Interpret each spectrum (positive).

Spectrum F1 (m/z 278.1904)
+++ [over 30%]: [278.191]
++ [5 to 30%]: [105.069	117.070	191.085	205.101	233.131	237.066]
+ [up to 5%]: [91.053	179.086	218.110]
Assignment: Composition C20H24N+; not identified further. Class: Dibenzocycloheptenes. (p = 1.00). Observed at 255 s.
Assigned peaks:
278.191 precursor
233.131 C18H17+ (C2H7N lost)
205.101 C16H13+ (C4H11N lost)
191.085 C15H11+ (C5H13N lost)
179.086 C14H11+ (C6H13N lost)
117.070 C9H9+ (C11H15N lost)
105.069 C8H9+ (C12H15N lost)
91.053 C7H7+ (C13H17N lost)

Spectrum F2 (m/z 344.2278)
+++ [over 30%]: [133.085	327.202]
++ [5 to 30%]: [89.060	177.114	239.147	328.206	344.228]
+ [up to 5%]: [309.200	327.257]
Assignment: [M+NH4]+ of C14H30O8: heptaethylene glycol, OCCOCCOCCOCCOCCOCCOCCO. Class: Organooxygen compounds. (p = 0.93). Observed at 144 s.
Possible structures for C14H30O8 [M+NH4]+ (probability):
heptaethylene glycol, OCCOCCOCCOCCOCCOCCOCCO: 0.93
other: 0.07
Assigned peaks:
344.228 precursor
327.202 C14H31O8+ (NH3 lost)
239.147 C10H23O6+ (piece *OCCOCCOCCOCCOCCO)
133.085 C6H13O3+ (piece *CCOCCOCCO)
89.060 C4H9O2+ (piece *CCOCCO)

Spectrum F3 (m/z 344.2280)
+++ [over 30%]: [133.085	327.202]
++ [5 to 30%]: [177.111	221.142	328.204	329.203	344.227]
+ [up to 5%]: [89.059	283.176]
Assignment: [M+NH4]+ of C14H30O8: heptaethylene glycol, OCCOCCOCCOCCOCCOCCOCCO. Class: Organooxygen compounds. (p = 0.95). Observed at 143 s.
Possible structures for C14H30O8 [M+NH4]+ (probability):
heptaethylene glycol, OCCOCCOCCOCCOCCOCCOCCO: 0.95
other: 0.05
Assigned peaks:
344.227 precursor
327.202 C14H31O8+ (NH3 lost)
283.176 C12H27O7+ (piece *OCCOCCOCCOCCOCCOCCO)
177.111 C8H17O4+ (piece *CCOCCOCCOCCO)
133.085 C6H13O3+ (piece *CCOCCOCCO)
89.059 C4H9O2+ (piece *CCOCCO)

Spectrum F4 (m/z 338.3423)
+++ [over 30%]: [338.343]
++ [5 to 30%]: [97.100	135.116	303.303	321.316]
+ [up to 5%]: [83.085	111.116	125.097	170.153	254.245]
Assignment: Likely formula C22H43NO ([M+H]+, ion C22H44NO+). Class: Fatty Acyls. (p = 0.96). Observed at 523 s.
Assigned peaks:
338.343 precursor
321.316 C22H41O+ (NH3 lost)
303.303 C22H39+ (H2O + NH3 lost)
170.153 C10H20NO+ (C12H24 lost)
135.116 C10H15+
125.097 C8H13O+
111.116 C8H15+
97.100 C7H13+
83.085 C6H11+

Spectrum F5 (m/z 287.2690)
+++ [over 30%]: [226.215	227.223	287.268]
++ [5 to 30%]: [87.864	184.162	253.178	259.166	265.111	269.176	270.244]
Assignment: Likely formula C16H34N2O2 ([M+H]+, ion C16H35N2O2+). (p = 0.94). Observed at 283 s.
Possible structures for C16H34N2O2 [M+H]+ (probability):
N-[2-(2-hydroxyethylamino)ethyl]dodecanamide, CCCCCCCCCCCC(=O)NCCNCCO: 0.47
N-(2-aminoethyl)-N-(2-hydroxyethyl)dodecanamide, CCCCCCCCCCCC(=O)N(CCN)CCO: 0.05
other: 0.48
Assigned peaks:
287.268 precursor
270.244 C16H32NO2+ (NH3 lost)
226.215 C14H28NO+ (C2H7NO lost)

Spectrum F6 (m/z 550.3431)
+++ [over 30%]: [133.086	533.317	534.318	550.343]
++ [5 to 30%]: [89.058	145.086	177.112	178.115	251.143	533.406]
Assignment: Composition C23H52NO13+; not identified further. Class: Glycerolipids. (p = 0.95). Observed at 164 s.
Assigned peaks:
550.343 precursor
533.317 C23H49O13+ (NH3 lost)
251.143 C18H19O+
177.112 C8H17O4+
145.086 C7H13O3+
133.086 C6H13O3+
89.058 C4H9O2+

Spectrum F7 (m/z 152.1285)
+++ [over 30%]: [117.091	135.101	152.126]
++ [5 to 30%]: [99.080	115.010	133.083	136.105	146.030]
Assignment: Likely formula C6H14O3 ([M+NH4]+, ion C6H18NO3+). (p = 0.97). Observed at 52 s.
Possible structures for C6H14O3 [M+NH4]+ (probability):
1,1'-oxydi-2-propanol, CC(O)COCC(C)O: 0.14
2-(2-Ethoxyethoxy)ethanol, CCOCCOCCO: 0.11
other: 0.75
Assigned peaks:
135.101 C6H15O3+ (NH3 lost)
117.091 C6H13O2+ (H2O + NH3 lost)
99.080 C6H11O+ (2 H2O + NH3 lost)

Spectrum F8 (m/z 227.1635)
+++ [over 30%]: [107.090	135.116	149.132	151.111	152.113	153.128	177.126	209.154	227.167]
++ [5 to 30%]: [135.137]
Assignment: Composition C13H23O3+; not identified further. (p = 0.98). Observed at 52 s.
Possible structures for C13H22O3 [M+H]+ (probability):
Methyl dihydrojasmonate, CCCCCC1C(=O)CCC1CC(=O)OC: 0.24
CCCCC1OC2CC(CC(=O)OC)C1C2: 0.09
methyl 2-[2-(3-methylbutyl)-3-oxocyclopentyl]acetate, COC(=O)CC1CCC(=O)C1CCC(C)C: 0.08
other: 0.59
Assigned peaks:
209.154 C13H21O2+ (H2O lost)
177.126 C12H17O+ (CH6O2 lost)
153.128 C10H17O+ (C3H6O2 lost)
151.111 C10H15O+ (C3H8O2 lost)
149.132 C11H17+ (C2H6O3 lost)
135.116 C10H15+ (C3H8O3 lost)

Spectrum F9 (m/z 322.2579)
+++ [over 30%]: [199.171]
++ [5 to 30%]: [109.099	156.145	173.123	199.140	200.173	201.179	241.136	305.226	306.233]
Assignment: No confident match or formula. Observed at 348 s.

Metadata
Study organism: Homo sapiens
MS platform: maXis
Method: UPLC-Q-TOF maXis positive mode
Material: personal beauty product
Title: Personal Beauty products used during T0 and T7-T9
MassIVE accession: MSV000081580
